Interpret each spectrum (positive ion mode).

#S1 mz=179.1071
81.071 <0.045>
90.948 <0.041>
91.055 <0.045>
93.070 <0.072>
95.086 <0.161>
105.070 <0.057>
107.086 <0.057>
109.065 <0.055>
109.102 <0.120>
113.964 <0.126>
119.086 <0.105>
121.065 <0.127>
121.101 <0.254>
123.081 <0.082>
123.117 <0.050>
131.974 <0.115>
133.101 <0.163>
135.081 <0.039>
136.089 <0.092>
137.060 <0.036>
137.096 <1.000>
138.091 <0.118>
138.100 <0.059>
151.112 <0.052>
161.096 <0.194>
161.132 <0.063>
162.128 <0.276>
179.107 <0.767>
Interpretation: Ion C11H15O2+, likely [M+H]+ of C11H14O2; structure open. Confidence 0.95. Observed at 869 s.
Fragment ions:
- m/z 81.071 C6H9+ (loss of C5H6O2)
- m/z 91.055 C7H7+ (loss of C4H8O2)
- m/z 93.070 C7H9+ (loss of C4H6O2)
- m/z 95.086 C7H11+ (loss of C4H4O2)
- m/z 105.070 C8H9+ (loss of C3H6O2)
- m/z 107.086 C8H11+ (loss of C3H4O2)
- m/z 109.065 C7H9O+ (loss of C4H6O)
- m/z 109.102 C8H13+ (loss of C3H2O2)
- m/z 119.086 C9H11+ (loss of C2H4O2)
- m/z 121.065 C8H9O+ (loss of C3H6O)
- m/z 133.101 C10H13+ (loss of CH2O2)
- m/z 151.112 C10H15O+ (loss of CO)
- m/z 161.096 C11H13O+ (loss of H2O)
- m/z 179.107 precursor

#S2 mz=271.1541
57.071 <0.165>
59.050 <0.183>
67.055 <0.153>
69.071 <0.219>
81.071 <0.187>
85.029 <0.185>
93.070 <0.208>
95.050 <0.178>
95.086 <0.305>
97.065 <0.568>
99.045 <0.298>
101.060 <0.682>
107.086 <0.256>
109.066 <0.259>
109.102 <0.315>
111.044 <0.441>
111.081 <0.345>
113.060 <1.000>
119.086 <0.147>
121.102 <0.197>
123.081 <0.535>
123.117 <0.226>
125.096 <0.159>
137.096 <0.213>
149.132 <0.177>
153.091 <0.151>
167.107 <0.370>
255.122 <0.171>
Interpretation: Ion C14H23O5+, likely [M+H]+ of C14H22O5; structure open. Confidence 0.97. Observed at 866 s.
Fragment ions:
- m/z 57.071 C4H9+
- m/z 59.050 C3H7O+
- m/z 67.055 C5H7+
- m/z 69.071 C5H9+
- m/z 81.071 C6H9+ (loss of C8H14O5)
- m/z 85.029 C4H5O2+ (loss of C10H18O3)
- m/z 93.070 C7H9+ (loss of C7H14O5)
- m/z 95.050 C6H7O+ (loss of C8H16O4)
- m/z 95.086 C7H11+ (loss of C7H12O5)
- m/z 97.065 C6H9O+ (loss of C8H14O4)
- m/z 99.045 C5H7O2+ (loss of C9H16O3)
- m/z 101.060 C5H9O2+ (loss of C9H14O3)
- m/z 107.086 C8H11+ (loss of C6H12O5)
- m/z 109.066 C7H9O+ (loss of C7H14O4)
- m/z 109.102 C8H13+ (loss of C6H10O5)
- m/z 111.044 C6H7O2+ (loss of C8H16O3)
- m/z 111.081 C7H11O+ (loss of C7H12O4)
- m/z 113.060 C6H9O2+ (loss of C8H14O3)
- m/z 119.086 C9H11+ (loss of C5H12O5)
- m/z 149.132 C11H17+ (loss of C3H6O5)
- m/z 153.091 C9H13O2+ (loss of C5H10O3)
- m/z 167.107 C10H15O2+ (loss of C4H8O3)
- m/z 255.122 C13H19O5+ (loss of CH4)

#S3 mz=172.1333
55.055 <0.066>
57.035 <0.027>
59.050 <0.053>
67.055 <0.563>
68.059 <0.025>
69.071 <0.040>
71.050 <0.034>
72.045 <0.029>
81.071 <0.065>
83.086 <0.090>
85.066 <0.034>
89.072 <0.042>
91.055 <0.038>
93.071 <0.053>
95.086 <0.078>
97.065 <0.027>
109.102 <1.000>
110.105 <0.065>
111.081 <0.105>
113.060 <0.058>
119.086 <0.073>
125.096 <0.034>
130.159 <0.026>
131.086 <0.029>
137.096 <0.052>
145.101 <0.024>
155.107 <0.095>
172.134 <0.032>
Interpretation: The ion is C9H18NO2+. Confidence 1.00. Observed at 862 s.
Fragment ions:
- m/z 55.055 C4H7+ (loss of C5H11NO2)
- m/z 59.050 C3H7O+ (loss of C6H11NO)
- m/z 67.055 C5H7+ (loss of C4H11NO2)
- m/z 69.071 C5H9+ (loss of C4H9NO2)
- m/z 81.071 C6H9+ (loss of C3H9NO2)
- m/z 83.086 C6H11+ (loss of C3H7NO2)
- m/z 93.071 C7H9+ (loss of C2H9NO2)
- m/z 95.086 C7H11+ (loss of C2H7NO2)
- m/z 109.102 C8H13+ (loss of CH5NO2)
- m/z 111.081 C7H11O+ (loss of C2H7NO)
- m/z 113.060 C6H9O2+ (loss of C3H9N)
- m/z 119.086 C9H11+ (loss of 2 H2O + NH3)
- m/z 155.107 C9H15O2+ (loss of NH3)
- m/z 172.134 precursor

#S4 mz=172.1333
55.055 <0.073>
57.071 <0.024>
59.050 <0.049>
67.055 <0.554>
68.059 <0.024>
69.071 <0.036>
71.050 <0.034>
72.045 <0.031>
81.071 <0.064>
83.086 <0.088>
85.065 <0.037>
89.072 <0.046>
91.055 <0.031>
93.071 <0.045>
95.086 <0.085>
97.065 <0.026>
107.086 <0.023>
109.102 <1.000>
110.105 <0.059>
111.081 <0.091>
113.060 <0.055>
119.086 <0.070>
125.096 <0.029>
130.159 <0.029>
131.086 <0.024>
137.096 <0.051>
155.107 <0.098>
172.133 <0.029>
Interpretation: The ion is C9H18NO2+. Confidence 1.00. Observed at 874 s.
Fragment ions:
- m/z 55.055 C4H7+ (loss of C5H11NO2)
- m/z 59.050 C3H7O+ (loss of C6H11NO)
- m/z 67.055 C5H7+ (loss of C4H11NO2)
- m/z 81.071 C6H9+ (loss of C3H9NO2)
- m/z 83.086 C6H11+ (loss of C3H7NO2)
- m/z 93.071 C7H9+ (loss of C2H9NO2)
- m/z 95.086 C7H11+ (loss of C2H7NO2)
- m/z 109.102 C8H13+ (loss of CH5NO2)
- m/z 111.081 C7H11O+ (loss of C2H7NO)
- m/z 113.060 C6H9O2+ (loss of C3H9N)
- m/z 119.086 C9H11+ (loss of 2 H2O + NH3)
- m/z 155.107 C9H15O2+ (loss of NH3)
- m/z 172.133 precursor

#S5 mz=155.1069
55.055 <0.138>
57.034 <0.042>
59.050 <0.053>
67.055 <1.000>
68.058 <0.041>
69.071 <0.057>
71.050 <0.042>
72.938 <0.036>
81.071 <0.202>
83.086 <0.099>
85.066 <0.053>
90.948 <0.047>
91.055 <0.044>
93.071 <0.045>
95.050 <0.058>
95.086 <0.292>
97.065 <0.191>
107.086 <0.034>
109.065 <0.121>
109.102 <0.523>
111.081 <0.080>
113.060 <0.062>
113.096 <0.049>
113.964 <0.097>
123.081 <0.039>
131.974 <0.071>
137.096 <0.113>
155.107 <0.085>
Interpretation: Ion C9H15O2+, likely [M+H]+ of C9H14O2; structure open. Confidence 0.81. Observed at 873 s.
Candidates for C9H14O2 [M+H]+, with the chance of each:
- 5-pent-1-enyloxolan-2-one, CCCC=CC1CCC(=O)O1 (0.10)
- something else (0.90)
Fragment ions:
- m/z 55.055 C4H7+ (loss of C5H8O2)
- m/z 57.034 C3H5O+ (loss of C6H10O)
- m/z 59.050 C3H7O+ (loss of C6H8O)
- m/z 67.055 C5H7+ (loss of C4H8O2)
- m/z 69.071 C5H9+ (loss of C4H6O2)
- m/z 71.050 C4H7O+ (loss of C5H8O)
- m/z 81.071 C6H9+ (loss of C3H6O2)
- m/z 83.086 C6H11+ (loss of C3H4O2)
- m/z 85.066 C5H9O+ (loss of C4H6O)
- m/z 91.055 C7H7+ (loss of C2H8O2)
- m/z 93.071 C7H9+ (loss of C2H6O2)
- m/z 95.050 C6H7O+ (loss of C3H8O)
- m/z 95.086 C7H11+ (loss of C2H4O2)
- m/z 97.065 C6H9O+ (loss of C3H6O)
- m/z 109.065 C7H9O+ (loss of C2H6O)
- m/z 109.102 C8H13+ (loss of CH2O2)
- m/z 111.081 C7H11O+ (loss of C2H4O)
- m/z 113.060 C6H9O2+ (loss of C3H6)
- m/z 113.096 C7H13O+ (loss of C2H2O)
- m/z 155.107 precursor

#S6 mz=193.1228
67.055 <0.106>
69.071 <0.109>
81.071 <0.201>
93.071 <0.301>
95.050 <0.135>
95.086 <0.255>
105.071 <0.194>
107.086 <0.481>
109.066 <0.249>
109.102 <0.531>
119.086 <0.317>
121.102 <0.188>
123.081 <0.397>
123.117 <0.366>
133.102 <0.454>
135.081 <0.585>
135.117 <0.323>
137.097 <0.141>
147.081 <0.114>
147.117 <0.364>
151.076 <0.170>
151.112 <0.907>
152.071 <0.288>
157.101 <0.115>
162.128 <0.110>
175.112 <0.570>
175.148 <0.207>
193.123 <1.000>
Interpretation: The ion is C12H17O2+. Confidence 1.00. Observed at 868 s.
Fragment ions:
- m/z 67.055 C5H7+ (loss of C7H10O2)
- m/z 69.071 C5H9+ (loss of C7H8O2)
- m/z 81.071 C6H9+ (loss of C6H8O2)
- m/z 93.071 C7H9+ (loss of C5H8O2)
- m/z 95.050 C6H7O+ (loss of C6H10O)
- m/z 95.086 C7H11+ (loss of C5H6O2)
- m/z 105.071 C8H9+ (loss of C4H8O2)
- m/z 107.086 C8H11+ (loss of C4H6O2)
- m/z 109.066 C7H9O+ (loss of C5H8O)
- m/z 109.102 C8H13+ (loss of C4H4O2)
- m/z 119.086 C9H11+ (loss of C3H6O2)
- m/z 133.102 C10H13+ (loss of C2H4O2)
- m/z 135.081 C9H11O+ (loss of C3H6O)
- m/z 147.081 C10H11O+ (loss of C2H6O)
- m/z 147.117 C11H15+ (loss of CH2O2)
- m/z 151.076 C9H11O2+ (loss of C3H6)
- m/z 151.112 C10H15O+ (loss of C2H2O)
- m/z 157.101 C12H13+ (loss of 2 H2O)
- m/z 175.112 C12H15O+ (loss of H2O)
- m/z 193.123 precursor

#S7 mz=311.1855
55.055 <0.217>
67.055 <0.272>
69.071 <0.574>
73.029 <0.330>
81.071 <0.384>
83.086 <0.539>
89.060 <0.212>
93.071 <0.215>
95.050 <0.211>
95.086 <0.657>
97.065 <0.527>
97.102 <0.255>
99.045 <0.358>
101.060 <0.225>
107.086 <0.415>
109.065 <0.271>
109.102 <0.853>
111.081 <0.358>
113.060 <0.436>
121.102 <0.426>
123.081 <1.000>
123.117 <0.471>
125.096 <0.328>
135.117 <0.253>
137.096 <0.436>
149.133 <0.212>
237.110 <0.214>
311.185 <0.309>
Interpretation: The ion is C17H27O5+. Another ion of the same compound would help confirm this. Confidence 0.90. Observed at 871 s.
Fragment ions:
- m/z 55.055 C4H7+
- m/z 67.055 C5H7+
- m/z 69.071 C5H9+
- m/z 73.029 C3H5O2+
- m/z 81.071 C6H9+
- m/z 83.086 C6H11+
- m/z 93.071 C7H9+
- m/z 95.050 C6H7O+
- m/z 95.086 C7H11+
- m/z 97.065 C6H9O+
- m/z 97.102 C7H13+
- m/z 99.045 C5H7O2+
- m/z 101.060 C5H9O2+
- m/z 107.086 C8H11+
- m/z 109.065 C7H9O+
- m/z 109.102 C8H13+
- m/z 111.081 C7H11O+
- m/z 113.060 C6H9O2+ (loss of C11H18O3)
- m/z 149.133 C11H17+ (loss of C6H10O5)
- m/z 311.185 precursor

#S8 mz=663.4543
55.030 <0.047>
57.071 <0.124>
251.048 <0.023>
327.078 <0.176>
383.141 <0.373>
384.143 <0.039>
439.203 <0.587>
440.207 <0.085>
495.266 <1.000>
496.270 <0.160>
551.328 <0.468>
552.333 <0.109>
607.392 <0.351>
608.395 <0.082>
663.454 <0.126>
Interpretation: [M+H]+, C42H63O4P, CC(C)(C)c1ccc(OP(=O)(Oc2ccc(C(C)(C)C)cc2C(C)(C)C)Oc2ccc(C(C)(C)C)cc2C(C)(C)C)c(C(C)(C)C)c1, Tris(2,4-di-tert-butylphenyl)phosphate [level 2]. Compound class: Organic acids and derivatives > Organic phosphoric acids and derivatives. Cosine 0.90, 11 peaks. Observed at 883 s.
Fragment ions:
- m/z 383.141 C22H24O4P+
- m/z 439.203 C26H32O4P+
- m/z 495.266 C30H40O4P+ (loss of C12H24)
- m/z 551.328 C34H48O4P+ (loss of C8H16)
- m/z 607.392 C38H56O4P+ (loss of C4H8)
- m/z 663.454 precursor

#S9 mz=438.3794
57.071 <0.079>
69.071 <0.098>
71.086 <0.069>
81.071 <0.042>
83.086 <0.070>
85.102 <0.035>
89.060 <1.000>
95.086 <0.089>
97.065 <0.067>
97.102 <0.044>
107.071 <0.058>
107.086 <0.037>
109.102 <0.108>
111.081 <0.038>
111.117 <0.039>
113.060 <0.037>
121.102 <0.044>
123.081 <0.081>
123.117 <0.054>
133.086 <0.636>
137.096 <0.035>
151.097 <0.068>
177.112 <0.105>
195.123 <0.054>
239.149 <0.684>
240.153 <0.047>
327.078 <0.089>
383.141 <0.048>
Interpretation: Ion C23H52NO6+, likely [M+NH4]+ of C23H48O6; structure open. Likely class: Organooxygen compounds. Confidence 0.91. Observed at 865 s.
Candidates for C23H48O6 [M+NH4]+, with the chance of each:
- 2-[2-[2-[2-(2-tridecoxyethoxy)ethoxy]ethoxy]ethoxy]ethanol, CCCCCCCCCCCCCOCCOCCOCCOCCOCCO (0.30)
- something else (0.70)
Fragment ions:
- m/z 57.071 C4H9+
- m/z 69.071 C5H9+
- m/z 71.086 C5H11+
- m/z 81.071 C6H9+
- m/z 83.086 C6H11+
- m/z 95.086 C7H11+
- m/z 97.065 C6H9O+
- m/z 97.102 C7H13+
- m/z 107.071 C4H11O3+
- m/z 109.102 C8H13+
- m/z 151.097 C6H15O4+
- m/z 195.123 C8H19O5+
- m/z 239.149 C10H23O6+ (loss of C13H29N)

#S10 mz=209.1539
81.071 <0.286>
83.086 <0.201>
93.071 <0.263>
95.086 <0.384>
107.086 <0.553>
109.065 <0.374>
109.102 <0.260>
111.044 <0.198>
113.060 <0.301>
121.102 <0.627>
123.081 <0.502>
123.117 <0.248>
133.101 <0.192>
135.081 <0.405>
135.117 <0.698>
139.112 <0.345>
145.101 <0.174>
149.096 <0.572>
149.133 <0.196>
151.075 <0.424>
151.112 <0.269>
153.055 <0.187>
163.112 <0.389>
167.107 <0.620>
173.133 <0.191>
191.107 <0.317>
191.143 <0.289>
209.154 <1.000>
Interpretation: The ion is C13H21O2+. Confidence 1.00. Observed at 866 s.
Fragment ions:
- m/z 81.071 C6H9+ (loss of C7H12O2)
- m/z 83.086 C6H11+ (loss of C7H10O2)
- m/z 93.071 C7H9+ (loss of C6H12O2)
- m/z 95.086 C7H11+ (loss of C6H10O2)
- m/z 107.086 C8H11+ (loss of C5H10O2)
- m/z 109.065 C7H9O+ (loss of C6H12O)
- m/z 109.102 C8H13+ (loss of C5H8O2)
- m/z 111.044 C6H7O2+ (loss of C7H14)
- m/z 113.060 C6H9O2+ (loss of C7H12)
- m/z 133.101 C10H13+ (loss of C3H8O2)
- m/z 135.081 C9H11O+ (loss of C4H10O)
- m/z 139.112 C9H15O+ (loss of C4H6O)
- m/z 145.101 C11H13+ (loss of C2H8O2)
- m/z 149.096 C10H13O+ (loss of C3H8O)
- m/z 149.133 C11H17+ (loss of C2H4O2)
- m/z 151.075 C9H11O2+ (loss of C4H10)
- m/z 151.112 C10H15O+ (loss of C3H6O)
- m/z 163.112 C11H15O+ (loss of C2H6O)
- m/z 167.107 C10H15O2+ (loss of C3H6)
- m/z 173.133 C13H17+ (loss of 2 H2O)
- m/z 191.143 C13H19O+ (loss of H2O)
- m/z 209.154 precursor

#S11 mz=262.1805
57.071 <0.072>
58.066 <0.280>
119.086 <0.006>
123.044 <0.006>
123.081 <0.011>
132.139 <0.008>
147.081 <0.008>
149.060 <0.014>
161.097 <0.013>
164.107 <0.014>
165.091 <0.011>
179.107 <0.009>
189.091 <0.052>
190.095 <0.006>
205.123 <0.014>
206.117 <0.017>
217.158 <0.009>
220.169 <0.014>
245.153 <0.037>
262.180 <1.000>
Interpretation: The ion is C16H24NO2+. Confidence 1.00. Observed at 878 s.
Fragment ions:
- m/z 57.071 C4H9+
- m/z 58.066 C3H8N+
- m/z 149.060 C9H9O2+ (loss of C7H15N)
- m/z 161.097 C11H13O+ (loss of C5H11NO)
- m/z 164.107 C10H14NO+ (loss of C6H10O)
- m/z 189.091 C12H13O2+ (loss of C4H11N)
- m/z 205.123 C13H17O2+ (loss of C3H7N)
- m/z 206.117 C12H16NO2+ (loss of C4H8)
- m/z 220.169 C14H22NO+ (loss of C2H2O)
- m/z 245.153 C16H21O2+ (loss of NH3)
- m/z 262.180 precursor

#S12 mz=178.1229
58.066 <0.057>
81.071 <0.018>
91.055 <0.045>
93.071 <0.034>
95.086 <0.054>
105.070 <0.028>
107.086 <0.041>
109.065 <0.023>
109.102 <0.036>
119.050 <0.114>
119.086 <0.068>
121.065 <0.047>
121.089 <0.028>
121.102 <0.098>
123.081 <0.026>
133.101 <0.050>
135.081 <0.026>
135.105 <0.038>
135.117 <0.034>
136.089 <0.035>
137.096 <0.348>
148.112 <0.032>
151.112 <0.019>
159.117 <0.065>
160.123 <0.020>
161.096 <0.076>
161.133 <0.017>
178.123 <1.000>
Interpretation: The ion is C11H16NO+. Confidence 0.98. Observed at 875 s.
Fragment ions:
- m/z 58.066 C3H8N+ (loss of C8H8O)
- m/z 81.071 C6H9+ (loss of C5H7NO)
- m/z 91.055 C7H7+ (loss of C4H9NO)
- m/z 93.071 C7H9+ (loss of C4H7NO)
- m/z 95.086 C7H11+ (loss of C4H5NO)
- m/z 105.070 C8H9+ (loss of C3H7NO)
- m/z 107.086 C8H11+ (loss of C3H5NO)
- m/z 109.065 C7H9O+ (loss of C4H7N)
- m/z 109.102 C8H13+ (loss of C3H3NO)
- m/z 119.050 C8H7O+ (loss of C3H9N)
- m/z 119.086 C9H11+ (loss of C2H5NO)
- m/z 121.065 C8H9O+ (loss of C3H7N)
- m/z 133.101 C10H13+ (loss of CH3NO)
- m/z 135.081 C9H11O+ (loss of C2H5N)
- m/z 148.112 C10H14N+ (loss of CH2O)
- m/z 151.112 C10H15O+ (loss of HCN)
- m/z 161.096 C11H13O+ (loss of NH3)
- m/z 178.123 precursor

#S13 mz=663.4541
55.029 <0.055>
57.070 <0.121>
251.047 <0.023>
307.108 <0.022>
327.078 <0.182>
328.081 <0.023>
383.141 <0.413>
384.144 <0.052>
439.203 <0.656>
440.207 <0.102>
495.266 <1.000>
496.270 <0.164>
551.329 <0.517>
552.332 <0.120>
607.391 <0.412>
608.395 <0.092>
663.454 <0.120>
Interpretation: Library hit: Tris(2,4-di-tert-butylphenyl)phosphate; C42H63O4P; [M+H]+; CC(C)(C)c1ccc(OP(=O)(Oc2ccc(C(C)(C)C)cc2C(C)(C)C)Oc2ccc(C(C)(C)C)cc2C(C)(C)C)c(C(C)(C)C)c1. Compound class: Organic acids and derivatives > Organic phosphoric acids and derivatives. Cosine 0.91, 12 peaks. Observed at 862 s.
Fragment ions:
- m/z 327.078 C18H16O4P+
- m/z 383.141 C22H24O4P+
- m/z 439.203 C26H32O4P+
- m/z 495.266 C30H40O4P+ (loss of C12H24)
- m/z 551.329 C34H48O4P+ (loss of C8H16)
- m/z 607.391 C38H56O4P+ (loss of C4H8)
- m/z 663.454 precursor

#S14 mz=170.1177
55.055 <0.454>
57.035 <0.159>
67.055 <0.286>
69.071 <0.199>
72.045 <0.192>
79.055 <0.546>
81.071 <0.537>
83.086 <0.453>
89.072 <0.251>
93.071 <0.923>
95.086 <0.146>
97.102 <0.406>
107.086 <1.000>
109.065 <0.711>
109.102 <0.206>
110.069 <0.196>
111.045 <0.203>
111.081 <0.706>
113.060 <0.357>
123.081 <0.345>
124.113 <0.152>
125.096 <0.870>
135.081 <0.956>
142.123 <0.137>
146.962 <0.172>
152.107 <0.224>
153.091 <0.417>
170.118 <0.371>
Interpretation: The ion is C9H16NO2+. Confidence 1.00. Observed at 867 s.
Fragment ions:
- m/z 55.055 C4H7+ (loss of C5H9NO2)
- m/z 57.035 C3H5O+ (loss of C6H11NO)
- m/z 67.055 C5H7+ (loss of C4H9NO2)
- m/z 69.071 C5H9+ (loss of C4H7NO2)
- m/z 72.045 C3H6NO+ (loss of C6H10O)
- m/z 79.055 C6H7+ (loss of C3H9NO2)
- m/z 81.071 C6H9+ (loss of C3H7NO2)
- m/z 83.086 C6H11+ (loss of C3H5NO2)
- m/z 93.071 C7H9+ (loss of C2H7NO2)
- m/z 95.086 C7H11+ (loss of C2H5NO2)
- m/z 97.102 C7H13+ (loss of C2H3NO2)
- m/z 107.086 C8H11+ (loss of CH5NO2)
- m/z 109.065 C7H9O+ (loss of C2H7NO)
- m/z 109.102 C8H13+ (loss of CH3NO2)
- m/z 111.045 C6H7O2+ (loss of C3H9N)
- m/z 111.081 C7H11O+ (loss of C2H5NO)
- m/z 113.060 C6H9O2+ (loss of C3H7N)
- m/z 124.113 C8H14N+ (loss of CH2O2)
- m/z 135.081 C9H11O+ (loss of H2O + NH3)
- m/z 142.123 C8H16NO+ (loss of CO)
- m/z 152.107 C9H14NO+ (loss of H2O)
- m/z 153.091 C9H13O2+ (loss of NH3)
- m/z 170.118 precursor

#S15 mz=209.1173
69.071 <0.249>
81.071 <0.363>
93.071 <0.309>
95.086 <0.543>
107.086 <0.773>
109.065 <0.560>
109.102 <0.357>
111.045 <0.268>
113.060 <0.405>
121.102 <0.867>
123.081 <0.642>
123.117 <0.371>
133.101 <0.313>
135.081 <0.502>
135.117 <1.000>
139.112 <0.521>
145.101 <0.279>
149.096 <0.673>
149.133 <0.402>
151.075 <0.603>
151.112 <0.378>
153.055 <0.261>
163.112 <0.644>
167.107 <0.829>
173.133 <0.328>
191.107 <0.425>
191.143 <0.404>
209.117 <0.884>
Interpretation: The ion is C12H17O3+. Confidence 1.00. Observed at 862 s.
Fragment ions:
- m/z 69.071 C5H9+ (loss of C7H8O3)
- m/z 81.071 C6H9+ (loss of C6H8O3)
- m/z 93.071 C7H9+ (loss of C5H8O3)
- m/z 95.086 C7H11+ (loss of C5H6O3)
- m/z 107.086 C8H11+ (loss of C4H6O3)
- m/z 109.065 C7H9O+ (loss of C5H8O2)
- m/z 109.102 C8H13+ (loss of C4H4O3)
- m/z 111.045 C6H7O2+ (loss of C6H10O)
- m/z 113.060 C6H9O2+ (loss of C6H8O)
- m/z 133.101 C10H13+ (loss of C2H4O3)
- m/z 135.081 C9H11O+ (loss of C3H6O2)
- m/z 139.112 C9H15O+ (loss of C3H2O2)
- m/z 145.101 C11H13+ (loss of CH2O2 + H2O)
- m/z 149.096 C10H13O+ (loss of C2H4O2)
- m/z 151.075 C9H11O2+ (loss of C3H6O)
- m/z 151.112 C10H15O+ (loss of C2H2O2)
- m/z 153.055 C8H9O3+ (loss of C4H8)
- m/z 163.112 C11H15O+ (loss of CH2O2)
- m/z 167.107 C10H15O2+ (loss of C2H2O)
- m/z 191.107 C12H15O2+ (loss of H2O)
- m/z 209.117 precursor

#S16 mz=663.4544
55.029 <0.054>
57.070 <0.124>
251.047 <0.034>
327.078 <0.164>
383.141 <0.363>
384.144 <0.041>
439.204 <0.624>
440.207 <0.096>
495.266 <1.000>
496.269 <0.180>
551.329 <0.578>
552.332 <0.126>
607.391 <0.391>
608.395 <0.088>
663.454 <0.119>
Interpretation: Tris(2,4-di-tert-butylphenyl)phosphate, C42H63O4P, [M+H]+, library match (level 2). SMILES CC(C)(C)c1ccc(OP(=O)(Oc2ccc(C(C)(C)C)cc2C(C)(C)C)Oc2ccc(C(C)(C)C)cc2C(C)(C)C)c(C(C)(C)C)c1. Class: Organic acids and derivatives > Organic phosphoric acids and derivatives. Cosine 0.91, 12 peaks. Observed at 872 s.
Fragment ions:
- m/z 327.078 C18H16O4P+
- m/z 383.141 C22H24O4P+
- m/z 439.204 C26H32O4P+
- m/z 495.266 C30H40O4P+ (loss of C12H24)
- m/z 551.329 C34H48O4P+ (loss of C8H16)
- m/z 607.391 C38H56O4P+ (loss of C4H8)
- m/z 663.454 precursor

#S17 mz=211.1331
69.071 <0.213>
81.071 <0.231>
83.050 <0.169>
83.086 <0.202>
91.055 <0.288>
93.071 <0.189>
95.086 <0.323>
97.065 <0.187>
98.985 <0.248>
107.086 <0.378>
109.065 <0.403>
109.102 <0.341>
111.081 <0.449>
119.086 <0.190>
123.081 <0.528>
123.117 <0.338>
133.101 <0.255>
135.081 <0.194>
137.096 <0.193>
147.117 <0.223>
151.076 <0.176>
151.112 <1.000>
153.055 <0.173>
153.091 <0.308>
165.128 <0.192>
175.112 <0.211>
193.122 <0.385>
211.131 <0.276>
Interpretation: The ion is C12H19O3+. Confidence 1.00. Observed at 866 s.
Fragment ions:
- m/z 69.071 C5H9+ (loss of C7H10O3)
- m/z 81.071 C6H9+ (loss of C6H10O3)
- m/z 83.050 C5H7O+ (loss of C7H12O2)
- m/z 83.086 C6H11+ (loss of C6H8O3)
- m/z 91.055 C7H7+ (loss of C5H12O3)
- m/z 93.071 C7H9+ (loss of C5H10O3)
- m/z 95.086 C7H11+ (loss of C5H8O3)
- m/z 97.065 C6H9O+ (loss of C6H10O2)
- m/z 107.086 C8H11+ (loss of C4H8O3)
- m/z 109.065 C7H9O+ (loss of C5H10O2)
- m/z 109.102 C8H13+ (loss of C4H6O3)
- m/z 111.081 C7H11O+ (loss of C5H8O2)
- m/z 119.086 C9H11+ (loss of C3H8O3)
- m/z 133.101 C10H13+ (loss of C2H6O3)
- m/z 135.081 C9H11O+ (loss of C3H8O2)
- m/z 147.117 C11H15+ (loss of CH2O2 + H2O)
- m/z 151.076 C9H11O2+ (loss of C3H8O)
- m/z 151.112 C10H15O+ (loss of C2H4O2)
- m/z 153.055 C8H9O3+ (loss of C4H10)
- m/z 153.091 C9H13O2+ (loss of C3H6O)
- m/z 165.128 C11H17O+ (loss of CH2O2)
- m/z 175.112 C12H15O+ (loss of 2 H2O)
- m/z 193.122 C12H17O2+ (loss of H2O)
- m/z 211.131 precursor

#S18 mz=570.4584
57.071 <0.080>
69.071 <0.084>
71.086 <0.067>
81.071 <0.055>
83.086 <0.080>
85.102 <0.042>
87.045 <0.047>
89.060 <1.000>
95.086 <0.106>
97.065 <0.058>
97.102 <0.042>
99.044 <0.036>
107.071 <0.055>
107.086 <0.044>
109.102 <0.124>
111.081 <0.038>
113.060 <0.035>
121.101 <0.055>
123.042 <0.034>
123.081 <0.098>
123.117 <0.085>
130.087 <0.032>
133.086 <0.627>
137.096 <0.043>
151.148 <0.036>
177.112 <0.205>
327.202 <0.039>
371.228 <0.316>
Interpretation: Ion C29H64NO9+, likely [M+NH4]+ of C29H60O9; structure open. Likely class: Organooxygen compounds. Confidence 0.90. Observed at 869 s.
Candidates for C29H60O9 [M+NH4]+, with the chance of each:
- CCCCCCCCCCCC(C)OCCOCCOCCOCCOCCOCCOCCOCCO (0.26)
- CCCCCCCCCCCCCOCCOCCOCCOCCOCCOCCOCCOCCO (0.14)
- CCCCCCCCCCC(CC)OCCOCCOCCOCCOCCOCCOCCOCCO (in silico) (0.04)
- CCCCCCC(CCCCCC)OCCOCCOCCOCCOCCOCCOCCOCCO (in silico) (0.03)
- something else (0.53)
Fragment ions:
- m/z 57.071 C4H9+
- m/z 69.071 C5H9+
- m/z 71.086 C5H11+
- m/z 81.071 C6H9+
- m/z 83.086 C6H11+
- m/z 85.102 C6H13+
- m/z 87.045 C4H7O2+
- m/z 89.060 C4H9O2+
- m/z 95.086 C7H11+
- m/z 97.065 C6H9O+
- m/z 97.102 C7H13+
- m/z 107.071 C4H11O3+
- m/z 107.086 C8H11+
- m/z 109.102 C8H13+
- m/z 133.086 C6H13O3+
- m/z 177.112 C8H17O4+
- m/z 371.228 C16H35O9+ (loss of C13H29N)

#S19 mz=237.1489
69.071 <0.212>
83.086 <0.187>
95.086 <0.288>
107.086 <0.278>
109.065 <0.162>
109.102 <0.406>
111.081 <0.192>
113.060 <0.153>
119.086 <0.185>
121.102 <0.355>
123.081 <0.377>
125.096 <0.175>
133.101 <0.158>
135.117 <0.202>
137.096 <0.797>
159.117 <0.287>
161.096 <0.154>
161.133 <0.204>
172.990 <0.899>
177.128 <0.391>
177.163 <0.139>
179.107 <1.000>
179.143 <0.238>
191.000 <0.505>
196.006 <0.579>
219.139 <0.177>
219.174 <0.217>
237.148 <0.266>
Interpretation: Ion C14H21O3+, likely [M+H]+ of C14H20O3; structure open. Confidence 0.92. Observed at 872 s.
Fragment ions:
- m/z 69.071 C5H9+ (loss of C9H12O3)
- m/z 83.086 C6H11+ (loss of C8H10O3)
- m/z 95.086 C7H11+ (loss of C7H10O3)
- m/z 107.086 C8H11+ (loss of C6H10O3)
- m/z 109.065 C7H9O+ (loss of C7H12O2)
- m/z 109.102 C8H13+ (loss of C6H8O3)
- m/z 111.081 C7H11O+ (loss of C7H10O2)
- m/z 113.060 C6H9O2+ (loss of C8H12O)
- m/z 119.086 C9H11+ (loss of C5H10O3)
- m/z 133.101 C10H13+ (loss of C4H8O3)
- m/z 159.117 C12H15+ (loss of C2H6O3)
- m/z 161.096 C11H13O+ (loss of C3H8O2)
- m/z 161.133 C12H17+ (loss of C2H4O3)
- m/z 177.128 C12H17O+ (loss of C2H4O2)
- m/z 179.107 C11H15O2+ (loss of C3H6O)
- m/z 179.143 C12H19O+ (loss of C2H2O2)
- m/z 219.139 C14H19O2+ (loss of H2O)
- m/z 237.148 precursor

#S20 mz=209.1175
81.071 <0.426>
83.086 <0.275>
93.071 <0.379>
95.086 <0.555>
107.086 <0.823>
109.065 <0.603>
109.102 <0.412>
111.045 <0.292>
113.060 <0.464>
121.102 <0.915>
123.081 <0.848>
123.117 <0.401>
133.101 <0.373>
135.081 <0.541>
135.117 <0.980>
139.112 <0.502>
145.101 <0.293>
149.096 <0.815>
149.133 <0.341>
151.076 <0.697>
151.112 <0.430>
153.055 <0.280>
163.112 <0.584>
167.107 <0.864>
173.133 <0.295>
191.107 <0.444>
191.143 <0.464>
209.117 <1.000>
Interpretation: The ion is C12H17O3+. Confidence 1.00. Observed at 875 s.
Fragment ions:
- m/z 81.071 C6H9+ (loss of C6H8O3)
- m/z 83.086 C6H11+ (loss of C6H6O3)
- m/z 93.071 C7H9+ (loss of C5H8O3)
- m/z 95.086 C7H11+ (loss of C5H6O3)
- m/z 107.086 C8H11+ (loss of C4H6O3)
- m/z 109.065 C7H9O+ (loss of C5H8O2)
- m/z 109.102 C8H13+ (loss of C4H4O3)
- m/z 111.045 C6H7O2+ (loss of C6H10O)
- m/z 113.060 C6H9O2+ (loss of C6H8O)
- m/z 133.101 C10H13+ (loss of C2H4O3)
- m/z 135.081 C9H11O+ (loss of C3H6O2)
- m/z 139.112 C9H15O+ (loss of C3H2O2)
- m/z 145.101 C11H13+ (loss of CH2O2 + H2O)
- m/z 149.096 C10H13O+ (loss of C2H4O2)
- m/z 151.076 C9H11O2+ (loss of C3H6O)
- m/z 151.112 C10H15O+ (loss of C2H2O2)
- m/z 153.055 C8H9O3+ (loss of C4H8)
- m/z 163.112 C11H15O+ (loss of CH2O2)
- m/z 167.107 C10H15O2+ (loss of C2H2O)
- m/z 191.107 C12H15O2+ (loss of H2O)
- m/z 209.117 precursor

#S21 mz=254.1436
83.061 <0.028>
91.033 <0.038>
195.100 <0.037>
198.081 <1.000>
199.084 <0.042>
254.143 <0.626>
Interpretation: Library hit: Irgarol; C11H19N5S; [M+H]+; CSc1nc(NC2CC2)nc(NC(C)(C)C)n1. (Triazines). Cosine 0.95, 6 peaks. Observed at 881 s.
Fragment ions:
- m/z 83.061 C4H7N2+ (loss of C7H13N3S)
- m/z 91.033 C2H7N2S+ (loss of C9H13N3)
- m/z 198.081 C7H12N5S+ (*Nc1nc(NC2CC2)nc(SC)n1)
- m/z 254.143 precursor

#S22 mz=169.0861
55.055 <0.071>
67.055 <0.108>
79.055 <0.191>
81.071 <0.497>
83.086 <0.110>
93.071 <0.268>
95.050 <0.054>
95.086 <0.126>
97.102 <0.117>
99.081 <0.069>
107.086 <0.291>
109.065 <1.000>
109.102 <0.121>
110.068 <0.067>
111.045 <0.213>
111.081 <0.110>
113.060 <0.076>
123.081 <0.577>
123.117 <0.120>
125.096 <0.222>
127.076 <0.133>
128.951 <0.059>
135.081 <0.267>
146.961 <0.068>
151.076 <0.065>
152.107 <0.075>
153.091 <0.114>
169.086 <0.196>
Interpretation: The ion is C9H13O3+. Confidence 0.99. Observed at 865 s.
Fragment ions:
- m/z 55.055 C4H7+ (loss of C5H6O3)
- m/z 67.055 C5H7+ (loss of C4H6O3)
- m/z 79.055 C6H7+ (loss of C3H6O3)
- m/z 81.071 C6H9+ (loss of C3H4O3)
- m/z 83.086 C6H11+ (loss of C3H2O3)
- m/z 93.071 C7H9+ (loss of C2H4O3)
- m/z 95.050 C6H7O+ (loss of C3H6O2)
- m/z 95.086 C7H11+ (loss of C2H2O3)
- m/z 97.102 C7H13+ (loss of C2O3)
- m/z 99.081 C6H11O+ (loss of C3H2O2)
- m/z 107.086 C8H11+ (loss of CH2O3)
- m/z 109.065 C7H9O+ (loss of C2H4O2)
- m/z 111.045 C6H7O2+ (loss of C3H6O)
- m/z 111.081 C7H11O+ (loss of C2H2O2)
- m/z 113.060 C6H9O2+ (loss of C3H4O)
- m/z 127.076 C7H11O2+ (loss of C2H2O)
- m/z 151.076 C9H11O2+ (loss of H2O)
- m/z 169.086 precursor

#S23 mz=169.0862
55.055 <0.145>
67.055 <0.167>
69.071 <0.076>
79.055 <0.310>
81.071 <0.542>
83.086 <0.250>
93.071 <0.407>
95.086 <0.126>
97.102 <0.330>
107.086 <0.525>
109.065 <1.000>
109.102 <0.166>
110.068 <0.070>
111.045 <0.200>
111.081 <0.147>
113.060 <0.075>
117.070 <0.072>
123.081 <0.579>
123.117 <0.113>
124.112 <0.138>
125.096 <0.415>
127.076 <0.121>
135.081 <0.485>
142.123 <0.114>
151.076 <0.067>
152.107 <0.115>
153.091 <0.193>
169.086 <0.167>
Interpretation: The ion is C9H13O3+. Confidence 0.99. Observed at 876 s.
Fragment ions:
- m/z 55.055 C4H7+ (loss of C5H6O3)
- m/z 67.055 C5H7+ (loss of C4H6O3)
- m/z 69.071 C5H9+ (loss of C4H4O3)
- m/z 79.055 C6H7+ (loss of C3H6O3)
- m/z 81.071 C6H9+ (loss of C3H4O3)
- m/z 83.086 C6H11+ (loss of C3H2O3)
- m/z 93.071 C7H9+ (loss of C2H4O3)
- m/z 95.086 C7H11+ (loss of C2H2O3)
- m/z 97.102 C7H13+ (loss of C2O3)
- m/z 107.086 C8H11+ (loss of CH2O3)
- m/z 109.065 C7H9O+ (loss of C2H4O2)
- m/z 111.045 C6H7O2+ (loss of C3H6O)
- m/z 111.081 C7H11O+ (loss of C2H2O2)
- m/z 113.060 C6H9O2+ (loss of C3H4O)
- m/z 127.076 C7H11O2+ (loss of C2H2O)
- m/z 151.076 C9H11O2+ (loss of H2O)
- m/z 169.086 precursor

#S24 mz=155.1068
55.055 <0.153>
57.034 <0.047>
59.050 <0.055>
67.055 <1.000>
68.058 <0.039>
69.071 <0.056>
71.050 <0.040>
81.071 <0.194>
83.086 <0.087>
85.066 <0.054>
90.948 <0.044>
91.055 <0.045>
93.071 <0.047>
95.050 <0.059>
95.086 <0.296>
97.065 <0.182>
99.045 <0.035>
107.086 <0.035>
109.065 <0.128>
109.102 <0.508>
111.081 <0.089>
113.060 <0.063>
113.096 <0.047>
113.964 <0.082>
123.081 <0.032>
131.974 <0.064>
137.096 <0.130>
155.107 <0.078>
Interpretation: Ion C9H15O2+, likely [M+H]+ of C9H14O2; structure open. Confidence 0.81. Observed at 860 s.
Candidates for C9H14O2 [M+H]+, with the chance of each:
- 5-pent-1-enyloxolan-2-one, CCCC=CC1CCC(=O)O1 (0.21)
- something else (0.79)
Fragment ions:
- m/z 55.055 C4H7+ (loss of C5H8O2)
- m/z 57.034 C3H5O+ (loss of C6H10O)
- m/z 59.050 C3H7O+ (loss of C6H8O)
- m/z 67.055 C5H7+ (loss of C4H8O2)
- m/z 69.071 C5H9+ (loss of C4H6O2)
- m/z 81.071 C6H9+ (loss of C3H6O2)
- m/z 83.086 C6H11+ (loss of C3H4O2)
- m/z 85.066 C5H9O+ (loss of C4H6O)
- m/z 91.055 C7H7+ (loss of C2H8O2)
- m/z 93.071 C7H9+ (loss of C2H6O2)
- m/z 95.050 C6H7O+ (loss of C3H8O)
- m/z 95.086 C7H11+ (loss of C2H4O2)
- m/z 97.065 C6H9O+ (loss of C3H6O)
- m/z 109.065 C7H9O+ (loss of C2H6O)
- m/z 109.102 C8H13+ (loss of CH2O2)
- m/z 111.081 C7H11O+ (loss of C2H4O)
- m/z 113.060 C6H9O2+ (loss of C3H6)
- m/z 113.096 C7H13O+ (loss of C2H2O)
- m/z 155.107 precursor

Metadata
MS platform: Q Exactive
Method: Pos mode, MS2
Run type: blank
Title: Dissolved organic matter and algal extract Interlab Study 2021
